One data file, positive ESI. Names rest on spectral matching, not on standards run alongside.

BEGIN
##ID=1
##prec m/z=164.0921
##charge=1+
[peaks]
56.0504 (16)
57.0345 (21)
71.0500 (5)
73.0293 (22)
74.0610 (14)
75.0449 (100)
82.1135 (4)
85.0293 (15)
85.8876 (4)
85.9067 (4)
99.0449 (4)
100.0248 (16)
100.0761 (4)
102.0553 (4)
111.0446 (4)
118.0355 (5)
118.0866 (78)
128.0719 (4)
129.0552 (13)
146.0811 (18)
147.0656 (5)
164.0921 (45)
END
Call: Ion C6H14NO4+, likely [M+H]+ of C6H13NO4; structure open. It comes off at 8.3 min.
Possible structures for C6H13NO4 [M+H]+ (probability): Bicine, O=C(O)CN(CCO)CCO (0.20) | 2-amino-4-(2-hydroxyethoxy)butanoic acid, NC(CCOCCO)C(=O)O (0.07) | 1,3-dihydroxypropan-2-yl (2R)-2-aminopropanoate, CC(N)C(=O)OC(CO)CO (0.03) | none of these (0.70)
Assigned peaks: 164.0921: C6H14NO4+ precursor | 147.0656: C6H11O4+ (NH3 lost) | 146.0811: C6H12NO3+ (H2O lost) | 129.0552: C6H9O3+ (H2O + NH3 lost) | 118.0866: C5H12NO2+ (CH2O2 lost) | 100.0761: C5H10NO+ (CH2O2 + H2O lost) | 85.0293: C4H5O2+ (C2H9NO2 lost) | 75.0449: C3H7O2+ (C3H7NO2 lost) | 74.0610: C3H8NO+ (C3H6O3 lost) | 73.0293: C3H5O2+ (C3H9NO2 lost) | 71.0500: C4H7O+ (C2H7NO3 lost) | 57.0345: C3H5O+ (C3H9NO3 lost) | 56.0504: C3H6N+ (C3H8O4 lost)

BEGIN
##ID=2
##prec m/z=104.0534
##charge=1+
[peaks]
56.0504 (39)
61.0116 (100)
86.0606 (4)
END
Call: Ion C4H10NS+, likely [M+H]+ of C4H9NS; structure open. It comes off at 8.3 min.
Possible structures for C4H9NS [M+H]+ (probability): CSCCC=N (in silico) (0.17) | 1-(methylsulfanylmethyl)aziridine, CSCN1CC1 (0.10) | N-(methylsulfanylmethyl)ethenamine, C=CNCSC (0.05) | none of these (0.68)
Assigned peaks: 61.0116: C2H5S+ (C2H5N lost) | 56.0504: C3H6N+ (CH4S lost)

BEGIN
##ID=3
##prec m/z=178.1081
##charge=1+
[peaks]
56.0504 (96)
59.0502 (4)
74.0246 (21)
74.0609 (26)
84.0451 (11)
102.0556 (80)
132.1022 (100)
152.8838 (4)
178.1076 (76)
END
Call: Ion C7H16NO4+, likely [M+H]+ of C7H15NO4; structure open. It comes off at 8.4 min.
Possible structures for C7H15NO4 [M+H]+ (probability): 2-amino-4-(2-methoxyethoxy)butanoic acid, COCCOCCC(N)C(=O)O (0.41) | none of these (0.59)
Assigned peaks: 178.1076: C7H16NO4+ precursor | 132.1022: C6H14NO2+ (CH2O2 lost) | 102.0556: C4H8NO2+ (C3H8O2 lost) | 84.0451: C4H6NO+ (C3H10O3 lost) | 74.0609: C3H8NO+ (C4H8O3 lost) | 74.0246: C2H4NO2+ (C5H12O2 lost) | 56.0504: C3H6N+ (C4H10O4 lost)

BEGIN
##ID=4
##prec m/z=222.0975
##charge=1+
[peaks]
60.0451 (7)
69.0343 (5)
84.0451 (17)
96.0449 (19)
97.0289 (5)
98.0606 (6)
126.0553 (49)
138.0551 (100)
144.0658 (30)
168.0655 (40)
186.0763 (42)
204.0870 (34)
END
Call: Level 2: N-acetylglucosamine | C8H15NO6 | [M+H]+ | CC(O)=NC1C(O)OC(CO)C(O)C1O Ambiguous: N-Acetyl-D-Mannosamine (CC(O)=NC(C=O)C(O)C(O)C(O)CO) fits too. It comes off at 8.5 min.
Assigned peaks: 204.0870: C8H14NO5+ (H2O lost) | 186.0763: C8H12NO4+ (2 H2O lost) | 168.0655: C8H10NO3+ (3 H2O lost) | 144.0658: C6H10NO3+ (C2H6O3 lost) | 138.0551: C7H8NO2+ (CH8O4 lost) | 126.0553: C6H8NO2+ (C2H8O4 lost) | 98.0606: C5H8NO+ (C3H8O5 lost) | 97.0289: C5H5O2+ (C3H11NO4 lost) | 96.0449: C5H6NO+ (C3H10O5 lost) | 84.0451: C4H6NO+ (C4H10O5 lost) | 69.0343: C4H5O+ (C4H11NO5 lost) | 60.0451: C2H6NO+ (C6H10O5 lost)

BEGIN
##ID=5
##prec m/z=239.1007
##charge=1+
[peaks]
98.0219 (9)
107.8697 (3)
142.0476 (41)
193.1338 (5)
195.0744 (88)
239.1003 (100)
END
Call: Ion C9H16N2NaO4+, likely [M+Na]+ of C9H16N2O4; structure open. Likely class: Carboxylic acids and derivatives. It comes off at 8.5 min.
Possible structures for C9H16N2O4 [M+Na]+ (probability): H-thr-pro-oh, CC(O)C(N)C(=O)N1CCCC1C(=O)O (0.44) | prolylthreonine, CC(O)C(NC(=O)C1CCCN1)C(=O)O (0.07) | none of these (0.49)
Assigned peaks: 239.1003: C9H16N2NaO4+ precursor | 195.0744: C7H12N2NaO3+ (C2H4O lost) | 142.0476: C4H9NNaO3+ (C5H7NO lost) | 98.0219: C2H5NNaO2+ (C7H11NO2 lost)

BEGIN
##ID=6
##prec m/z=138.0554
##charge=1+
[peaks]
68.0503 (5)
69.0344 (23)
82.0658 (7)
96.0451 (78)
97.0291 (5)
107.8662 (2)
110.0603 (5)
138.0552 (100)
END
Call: The ion is C7H8NO2+. It comes off at 8.7 min.
Assigned peaks: 138.0552: C7H8NO2+ precursor | 110.0603: C6H8NO+ (CO lost) | 97.0291: C5H5O2+ (C2H3N lost) | 96.0451: C5H6NO+ (C2H2O lost) | 82.0658: C5H8N+ (C2O2 lost) | 69.0344: C4H5O+ (C3H3NO lost) | 68.0503: C4H6N+ (C3H2O2 lost)

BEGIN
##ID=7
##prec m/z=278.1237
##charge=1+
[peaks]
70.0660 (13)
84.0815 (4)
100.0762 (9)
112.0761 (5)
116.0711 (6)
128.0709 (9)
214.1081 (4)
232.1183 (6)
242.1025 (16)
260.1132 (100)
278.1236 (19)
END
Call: Ion C11H20NO7+, likely [M+H]+ of C11H19NO7; structure open. It comes off at 8.9 min.
Possible structures for C11H19NO7 [M+H]+ (probability): N-(1-Deoxy-1-fructosyl)proline, O=C(O)C1CCCN1CC1(O)OC(CO)C(O)C1O (0.27) | O=C(O)C1CCCN1CC1(O)OCC(O)C(O)C1O (0.16) | O=C(OCC1OC(O)C(O)C(O)C1O)C1CCCN1 (0.04) | O=CC(O)C(O)C(O)C(O)CN1CCCC1C(=O)O (in silico) (0.04) | none of these (0.49)
Assigned peaks: 278.1236: C11H20NO7+ precursor | 260.1132: C11H18NO6+ (H2O lost) | 242.1025: C11H16NO5+ (2 H2O lost) | 232.1183: C10H18NO5+ (CH2O2 lost) | 128.0709: C6H10NO2+ (C5H10O5 lost) | 116.0711: C5H10NO2+ (C6H10O5 lost) | 112.0761: C6H10NO+ (C5H10O6 lost) | 100.0762: C5H10NO+ (C6H10O6 lost) | 84.0815: C5H10N+ (C6H10O7 lost) | 70.0660: C4H8N+

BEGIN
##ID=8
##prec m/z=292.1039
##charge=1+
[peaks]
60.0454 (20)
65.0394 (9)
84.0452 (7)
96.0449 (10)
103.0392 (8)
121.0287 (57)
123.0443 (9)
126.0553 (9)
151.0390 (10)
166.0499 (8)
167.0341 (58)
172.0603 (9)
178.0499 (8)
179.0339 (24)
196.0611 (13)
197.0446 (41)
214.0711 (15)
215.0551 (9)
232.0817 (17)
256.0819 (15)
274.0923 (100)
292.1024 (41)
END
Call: The ion is C11H18NO8+. Likely class: Organooxygen compounds. It comes off at 9.0 min.
Assigned peaks: 292.1024: C11H18NO8+ precursor | 274.0923: C11H16NO7+ (H2O lost) | 256.0819: C11H14NO6+ (2 H2O lost) | 232.0817: C9H14NO6+ (C2H4O2 lost) | 215.0551: C9H11O6+ (C2H7NO2 lost) | 214.0711: C9H12NO5+ (C2H6O3 lost) | 197.0446: C9H9O5+ (C2H9NO3 lost) | 196.0611: C9H10NO4+ (C2H8O4 lost) | 179.0339: C9H7O4+ (C2H11NO4 lost) | 178.0499: C9H8NO3+ (C2H10O5 lost) | 172.0603: C7H10NO4+ (C4H8O4 lost) | 167.0341: C8H7O4+ (C3H11NO4 lost) | 166.0499: C8H8NO3+ (C3H10O5 lost) | 151.0390: C8H7O3+ (C3H11NO5 lost) | 126.0553: C6H8NO2+ (C5H10O6 lost) | 123.0443: C7H7O2+ (C4H11NO6 lost) | 121.0287: C7H5O2+ (C4H13NO6 lost) | 103.0392: C4H7O3+ (C7H11NO5 lost) | 96.0449: C5H6NO+ (C6H12O7 lost) | 84.0452: C4H6NO+ | 65.0394: C5H5+ | 60.0454: C2H6NO+

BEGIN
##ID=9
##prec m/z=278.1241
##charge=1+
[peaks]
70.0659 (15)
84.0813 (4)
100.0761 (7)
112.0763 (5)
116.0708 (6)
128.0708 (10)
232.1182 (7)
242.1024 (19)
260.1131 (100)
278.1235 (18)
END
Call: Ion C11H20NO7+, likely [M+H]+ of C11H19NO7; structure open. It comes off at 9.3 min.
Possible structures for C11H19NO7 [M+H]+ (probability): N-(1-Deoxy-1-fructosyl)proline, O=C(O)C1CCCN1CC1(O)OC(CO)C(O)C1O (0.27) | O=C(O)C1CCCN1CC1(O)OCC(O)C(O)C1O (0.16) | O=C(OCC1OC(O)C(O)C(O)C1O)C1CCCN1 (0.04) | O=CC(O)C(O)C(O)C(O)CN1CCCC1C(=O)O (in silico) (0.04) | none of these (0.49)
Assigned peaks: 278.1235: C11H20NO7+ precursor | 260.1131: C11H18NO6+ (H2O lost) | 242.1024: C11H16NO5+ (2 H2O lost) | 232.1182: C10H18NO5+ (CH2O2 lost) | 128.0708: C6H10NO2+ (C5H10O5 lost) | 116.0708: C5H10NO2+ (C6H10O5 lost) | 112.0763: C6H10NO+ (C5H10O6 lost) | 100.0761: C5H10NO+ (C6H10O6 lost) | 70.0659: C4H8N+

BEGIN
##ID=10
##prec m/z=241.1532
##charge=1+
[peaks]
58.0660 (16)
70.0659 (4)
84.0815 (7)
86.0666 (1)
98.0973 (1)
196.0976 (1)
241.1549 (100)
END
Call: The ion is C12H21N2O3+. Likely class: Carboxylic acids and derivatives. It comes off at 9.5 min.
Possible structures (probability): N,N-dimethyl-prolyl-proline, C[N+]1(C)CCCC1C(=O)N1CCCC1C(=O)O as [M]+ (0.30) | CN(C)CCC=CC(=O)N1CCCC1C(=O)O as [M+H]+ (in silico) (0.03) | none of these (0.67)
Assigned peaks: 241.1549: C12H21N2O3+ precursor | 196.0976: C10H14NO3+ (C2H7N lost) | 98.0973: C6H12N+ (C6H9NO3 lost) | 84.0815: C5H10N+ (C7H11NO3 lost) | 70.0659: C4H8N+ (C8H13NO3 lost) | 58.0660: C3H8N+ (C9H13NO3 lost)

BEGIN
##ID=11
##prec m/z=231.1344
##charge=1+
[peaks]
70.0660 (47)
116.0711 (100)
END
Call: The ion is C10H19N2O4+. It comes off at 9.5 min.
Assigned peaks: 116.0711: C5H10NO2+ (C5H9NO2 lost) | 70.0660: C4H8N+ (C6H11NO4 lost)

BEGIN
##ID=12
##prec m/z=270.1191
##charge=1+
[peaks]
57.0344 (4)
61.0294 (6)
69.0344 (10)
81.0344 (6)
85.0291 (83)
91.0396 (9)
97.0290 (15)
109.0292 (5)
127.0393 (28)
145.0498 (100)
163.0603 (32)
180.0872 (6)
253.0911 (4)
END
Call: Ion C9H20NO8+, likely [M+NH4]+ of C9H16O8; structure open. It comes off at 9.5 min.
Assigned peaks: 253.0911: C9H17O8+ (NH3 lost) | 180.0872: C6H14NO5+ (C3H6O3 lost) | 163.0603: C6H11O5+ (C3H9NO3 lost) | 145.0498: C6H9O4+ (C3H11NO4 lost) | 127.0393: C6H7O3+ (C3H13NO5 lost) | 109.0292: C6H5O2+ (C3H15NO6 lost) | 97.0290: C5H5O2+ (C4H15NO6 lost) | 91.0396: C3H7O3+ (C6H13NO5 lost) | 85.0291: C4H5O2+ (C5H15NO6 lost) | 81.0344: C5H5O+ (C4H15NO7 lost) | 69.0344: C4H5O+ | 61.0294: C2H5O2+

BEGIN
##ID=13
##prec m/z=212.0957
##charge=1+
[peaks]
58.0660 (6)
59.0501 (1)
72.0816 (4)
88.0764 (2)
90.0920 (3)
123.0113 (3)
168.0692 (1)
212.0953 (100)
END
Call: The ion is C7H18NO4S+. It comes off at 9.6 min.
Possible structures for C7H17NO4S [M+H]+ (probability): C[N+](C)(CCO)CCCS(=O)(=O)[O-] (0.30) | none of these (0.70)
Assigned peaks: 212.0953: C7H18NO4S+ precursor | 168.0692: C5H14NO3S+ (C2H4O lost) | 123.0113: C3H7O3S+ (C4H11NO lost) | 90.0920: C4H12NO+ (C3H6O3S lost) | 88.0764: C4H10NO+ (C3H8O3S lost) | 72.0816: C4H10N+ (C3H8O4S lost) | 59.0501: C3H7O+ (C4H11NO3S lost) | 58.0660: C3H8N+ (C4H10O4S lost)

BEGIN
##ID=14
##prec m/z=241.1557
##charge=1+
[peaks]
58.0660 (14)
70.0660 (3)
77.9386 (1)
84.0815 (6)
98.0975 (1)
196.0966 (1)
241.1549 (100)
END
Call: The ion is C12H21N2O3+. It comes off at 9.6 min.
Possible structures (probability): N,N-dimethyl-prolyl-proline, C[N+]1(C)CCCC1C(=O)N1CCCC1C(=O)O as [M]+ (0.30) | CN(C)CCC=CC(=O)N1CCCC1C(=O)O as [M+H]+ (in silico) (0.03) | none of these (0.67)
Assigned peaks: 241.1549: C12H21N2O3+ precursor | 196.0966: C10H14NO3+ (C2H7N lost) | 84.0815: C5H10N+ (C7H11NO3 lost) | 70.0660: C4H8N+ (C8H13NO3 lost) | 58.0660: C3H8N+ (C9H13NO3 lost)

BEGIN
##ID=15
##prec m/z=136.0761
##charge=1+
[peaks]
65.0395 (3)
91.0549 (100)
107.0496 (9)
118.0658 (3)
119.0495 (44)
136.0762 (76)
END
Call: The ion is C8H10NO+. It comes off at 9.6 min.
Assigned peaks: 136.0762: C8H10NO+ precursor | 119.0495: C8H7O+ (NH3 lost) | 107.0496: C7H7O+ (CH3N lost) | 91.0549: C7H7+ (CH3NO lost)

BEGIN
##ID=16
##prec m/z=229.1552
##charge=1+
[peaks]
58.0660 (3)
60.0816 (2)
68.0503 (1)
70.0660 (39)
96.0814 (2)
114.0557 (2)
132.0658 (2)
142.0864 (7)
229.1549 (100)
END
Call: The ion is C11H21N2O3+. Likely class: Carboxylic acids and derivatives. It comes off at 9.7 min.
Possible structures for C11H20N2O3 [M]+ (probability): Tmap, CC(C(=O)N1CCCC1C(=O)[O-])[N+](C)(C)C (0.30) | none of these (0.70)
Assigned peaks: 229.1549: C11H21N2O3+ precursor | 142.0864: C7H12NO2+ (C4H9NO lost) | 132.0658: C5H10NO3+ (C6H11N lost) | 114.0557: C5H8NO2+ (C6H13NO lost) | 96.0814: C6H10N+ (C5H11NO3 lost) | 70.0660: C4H8N+ (C7H13NO3 lost) | 60.0816: C3H10N+ (C8H11NO3 lost) | 58.0660: C3H8N+ (C8H13NO3 lost)

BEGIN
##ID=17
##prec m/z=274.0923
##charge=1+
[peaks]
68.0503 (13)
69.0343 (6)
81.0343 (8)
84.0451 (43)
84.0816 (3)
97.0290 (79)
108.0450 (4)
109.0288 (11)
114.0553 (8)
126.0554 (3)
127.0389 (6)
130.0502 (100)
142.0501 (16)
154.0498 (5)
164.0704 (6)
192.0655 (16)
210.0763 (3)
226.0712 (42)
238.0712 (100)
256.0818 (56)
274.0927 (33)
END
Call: The ion is C11H16NO7+. It comes off at 9.7 min.
Possible structures for C11H17NO8 [M+H-H2O]+ (probability): N-Fructosyl pyroglutamate, O=C(O)C1CCC(=O)N1CC1(O)OC(CO)C(O)C1O (0.12) | O=C(O)C1CCC(=O)N1CC1(O)OCC(O)C(O)C1O (0.07) | O=C(CN1C(=O)CCC1C(=O)O)C(O)C(O)C(O)CO (0.04) | none of these (0.77)
Assigned peaks: 274.0927: C11H16NO7+ precursor | 256.0818: C11H14NO6+ (H2O lost) | 238.0712: C11H12NO5+ (2 H2O lost) | 226.0712: C10H12NO5+ (CH4O2 lost) | 192.0655: C10H10NO3+ (CH6O4 lost) | 164.0704: C9H10NO2+ (C2H6O5 lost) | 154.0498: C7H8NO3+ (C4H8O4 lost) | 142.0501: C6H8NO3+ (C5H8O4 lost) | 130.0502: C5H8NO3+ (C6H8O4 lost) | 127.0389: C6H7O3+ (C5H9NO4 lost) | 114.0553: C5H8NO2+ (C6H8O5 lost) | 109.0288: C6H5O2+ (C5H11NO5 lost) | 97.0290: C5H5O2+ (C6H11NO5 lost) | 84.0451: C4H6NO+ (C7H10O6 lost) | 81.0343: C5H5O+ (C6H11NO6 lost) | 69.0343: C4H5O+ | 68.0503: C4H6N+

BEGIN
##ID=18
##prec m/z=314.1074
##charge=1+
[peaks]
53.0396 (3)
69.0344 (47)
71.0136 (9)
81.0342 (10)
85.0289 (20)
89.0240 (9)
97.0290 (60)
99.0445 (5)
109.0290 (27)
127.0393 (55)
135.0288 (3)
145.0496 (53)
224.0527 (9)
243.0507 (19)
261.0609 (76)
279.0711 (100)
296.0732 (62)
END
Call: Ion C10H20NO10+, likely [M+NH4]+ of C10H16O10; structure open. It comes off at 9.7 min.
Possible structures for C10H16O10 [M+NH4]+ (probability): O=CC(OC(=O)C(O)CC(=O)O)C(O)C(O)C(O)CO (0.10) | O=C(CC(O)C(=O)O)OCC1OC(O)C(O)C(O)C1O (in silico) (0.09) | O=C(O)CC(O)C(=O)OCC1OC(O)C(O)C(O)C1O (0.07) | none of these (0.74)
Assigned peaks: 279.0711: C10H15O9+ (H2O + NH3 lost) | 261.0609: C10H13O8+ (2 H2O + NH3 lost) | 243.0507: C10H11O7+ (H9NO3 lost) | 145.0496: C6H9O4+ (C4H11NO6 lost) | 127.0393: C6H7O3+ (C4H13NO7 lost) | 109.0290: C6H5O2+ | 99.0445: C5H7O2+ | 97.0290: C5H5O2+ | 89.0240: C3H5O3+ | 85.0289: C4H5O2+ | 81.0342: C5H5O+ | 71.0136: C3H3O2+ | 69.0344: C4H5O+

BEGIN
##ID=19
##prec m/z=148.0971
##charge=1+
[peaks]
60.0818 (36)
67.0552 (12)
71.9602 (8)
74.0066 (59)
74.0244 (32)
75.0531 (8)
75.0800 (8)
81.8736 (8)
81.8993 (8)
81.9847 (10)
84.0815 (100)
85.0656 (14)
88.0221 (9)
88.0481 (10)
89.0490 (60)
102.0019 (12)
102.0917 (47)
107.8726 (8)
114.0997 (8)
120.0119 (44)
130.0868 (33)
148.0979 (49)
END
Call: The ion is C6H14NO3+. It comes off at 9.8 min.
Assigned peaks: 148.0979: C6H14NO3+ precursor | 130.0868: C6H12NO2+ (H2O lost) | 102.0917: C5H12NO+ (CH2O2 lost) | 85.0656: C5H9O+ (CH5NO2 lost) | 84.0815: C5H10N+ (CH2O2 + H2O lost) | 75.0800: C4H11O+ (C2H3NO2 lost) | 74.0244: C2H4NO2+ (C4H10O lost) | 67.0552: C5H7+ (CH7NO3 lost) | 60.0818: C3H10N+ (C3H4O3 lost)

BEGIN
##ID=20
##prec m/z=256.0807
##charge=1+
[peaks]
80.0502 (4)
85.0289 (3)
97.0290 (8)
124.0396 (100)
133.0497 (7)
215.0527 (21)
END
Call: The ion is C11H14NO6+. It comes off at 9.9 min.
Assigned peaks: 133.0497: C5H9O4+ (C6H5NO2 lost) | 124.0396: C6H6NO2+ (C5H8O4 lost) | 97.0290: C5H5O2+ (C6H9NO4 lost)

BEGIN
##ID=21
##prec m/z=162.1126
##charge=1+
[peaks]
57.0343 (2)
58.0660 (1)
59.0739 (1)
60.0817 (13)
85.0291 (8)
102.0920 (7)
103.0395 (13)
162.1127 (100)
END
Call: The ion is C7H16NO3+. Likely class: Organonitrogen compounds. It comes off at 9.9 min.
Assigned peaks: 162.1127: C7H16NO3+ precursor | 103.0395: C4H7O3+ (C3H9N lost) | 102.0920: C5H12NO+ (C2H4O2 lost) | 85.0291: C4H5O2+ (C3H11NO lost) | 60.0817: C3H10N+ (C4H6O3 lost) | 58.0660: C3H8N+ (C4H8O3 lost) | 57.0343: C3H5O+ (C4H11NO2 lost)

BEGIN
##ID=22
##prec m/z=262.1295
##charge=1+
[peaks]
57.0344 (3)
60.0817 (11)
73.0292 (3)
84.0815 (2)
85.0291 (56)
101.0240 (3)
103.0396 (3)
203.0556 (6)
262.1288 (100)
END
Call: [M+H]+ of CAR 4:1;O2, C11H19NO6; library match, given at the level the spectrum supports. It comes off at 10.1 min.
Assigned peaks: 262.1288: C11H20NO6+ precursor | 203.0556: C8H11O6+ (C3H9N lost) | 103.0396: C4H7O3+ (C7H13NO3 lost) | 101.0240: C4H5O3+ (C7H15NO3 lost) | 85.0291: C4H5O2+ (C7H15NO4 lost) | 73.0292: C3H5O2+ (C8H15NO4 lost) | 60.0817: C3H10N+ | 57.0344: C3H5O+

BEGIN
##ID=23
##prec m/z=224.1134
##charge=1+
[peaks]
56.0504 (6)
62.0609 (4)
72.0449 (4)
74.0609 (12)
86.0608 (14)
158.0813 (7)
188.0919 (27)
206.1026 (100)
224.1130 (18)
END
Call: Ion C8H18NO6+, likely [M+H]+ of C8H17NO6; structure open. It comes off at 10.2 min.
Possible structures for C8H17NO6 [M+H]+ (probability): O=CC(NCCO)C(O)C(O)C(O)CO (in silico) (0.12) | 3-(2-hydroxyethylamino)-6-(hydroxymethyl)oxane-2,4,5-triol, OCCNC1C(O)OC(CO)C(O)C1O (0.07) | OCCNCC1OC(O)(CO)C(O)C1O (0.04) | none of these (0.77)
Assigned peaks: 224.1130: C8H18NO6+ precursor | 206.1026: C8H16NO5+ (H2O lost) | 188.0919: C8H14NO4+ (2 H2O lost) | 158.0813: C7H12NO3+ (CH6O3 lost) | 86.0608: C4H8NO+ (C4H10O5 lost) | 74.0609: C3H8NO+ (C5H10O5 lost) | 72.0449: C3H6NO+ (C5H12O5 lost) | 62.0609: C2H8NO+ (C6H10O5 lost) | 56.0504: C3H6N+ (C5H12O6 lost)

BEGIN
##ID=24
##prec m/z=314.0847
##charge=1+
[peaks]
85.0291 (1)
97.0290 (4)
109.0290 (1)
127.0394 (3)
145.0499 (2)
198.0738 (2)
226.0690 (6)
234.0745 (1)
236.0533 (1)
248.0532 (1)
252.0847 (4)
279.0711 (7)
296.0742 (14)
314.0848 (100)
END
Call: Ion C11H17NNaO8+, likely [M+Na]+ of C11H17NO8; structure open. It comes off at 10.2 min.
Possible structures for C11H17NO8 [M+Na]+ (probability): 5-N-Acetyl-2-deoxy-2,3-didehydro-neuraminic acid, CC(=O)NC1C(O)C=C(C(=O)O)OC1C(O)C(O)CO (0.48) | N-acetyl-2,7-anhydro-alpha-neuraminic acid, CC(=O)NC1C(O)CC2(C(=O)O)OC(C(O)CO)C1O2 (0.05) | CC(=O)NC1C2CC(O)(OC1C(O)C(O)CO)C(=O)O2 (0.03) | none of these (0.44)
Assigned peaks: 314.0848: C11H17NNaO8+ precursor | 296.0742: C11H15NNaO7+ (H2O lost) | 252.0847: C10H15NNaO5+ (CH2O3 lost) | 236.0533: C9H11NNaO5+ (C2H6O3 lost) | 234.0745: C10H13NNaO4+ (CH4O4 lost) | 226.0690: C8H13NNaO5+ (C3H4O3 lost) | 198.0738: C7H13NNaO4+ (C4H4O4 lost) | 145.0499: C6H9O4+ (C5H8NNaO4 lost) | 127.0394: C6H7O3+ (C5H10NNaO5 lost) | 109.0290: C6H5O2+ | 97.0290: C5H5O2+ | 85.0291: C4H5O2+

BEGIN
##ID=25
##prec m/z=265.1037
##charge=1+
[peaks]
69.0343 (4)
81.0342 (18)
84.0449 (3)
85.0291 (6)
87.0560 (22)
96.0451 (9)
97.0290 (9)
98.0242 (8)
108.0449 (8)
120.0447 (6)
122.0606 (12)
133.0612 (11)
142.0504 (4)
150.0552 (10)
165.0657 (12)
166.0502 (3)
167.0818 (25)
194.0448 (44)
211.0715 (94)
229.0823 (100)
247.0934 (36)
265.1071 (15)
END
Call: Ion C9H17N2O7+, likely [M+H]+ of C9H16N2O7; structure open. It comes off at 10.3 min.
Assigned peaks: 247.0934: C9H15N2O6+ (H2O lost) | 229.0823: C9H13N2O5+ (2 H2O lost) | 211.0715: C9H11N2O4+ (3 H2O lost) | 194.0448: C9H8NO4+ (H9NO3 lost) | 167.0818: C8H11N2O2+ (CH6O5 lost) | 165.0657: C8H9N2O2+ (CH8O5 lost) | 150.0552: C8H8NO2+ (CH9NO5 lost) | 133.0612: C4H9N2O3+ (C5H8O4 lost) | 122.0606: C7H8NO+ (C2H9NO6 lost) | 120.0447: C7H6NO+ (C2H11NO6 lost) | 108.0449: C6H6NO+ (C3H11NO6 lost) | 98.0242: C4H4NO2+ (C5H13NO5 lost) | 97.0290: C5H5O2+ (C4H12N2O5 lost) | 96.0451: C5H6NO+ (C4H11NO6 lost) | 87.0560: C3H7N2O+ (C6H10O6 lost) | 85.0291: C4H5O2+ (C5H12N2O5 lost) | 81.0342: C5H5O+ (C4H12N2O6 lost)

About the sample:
Source: Homo sapiens
Acquired on: Thermo Q Exactive HF hybrid Orbitrap
Study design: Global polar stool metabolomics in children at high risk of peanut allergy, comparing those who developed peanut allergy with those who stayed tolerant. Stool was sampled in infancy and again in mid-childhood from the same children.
Run details: material: feces; clinical group: peanut allergic; time: infancy; chromatography: HILIC; SeQuant ZIC-pHILIC (150 x 2.1 mm,5um); allergic infant: Allergic infant
Project: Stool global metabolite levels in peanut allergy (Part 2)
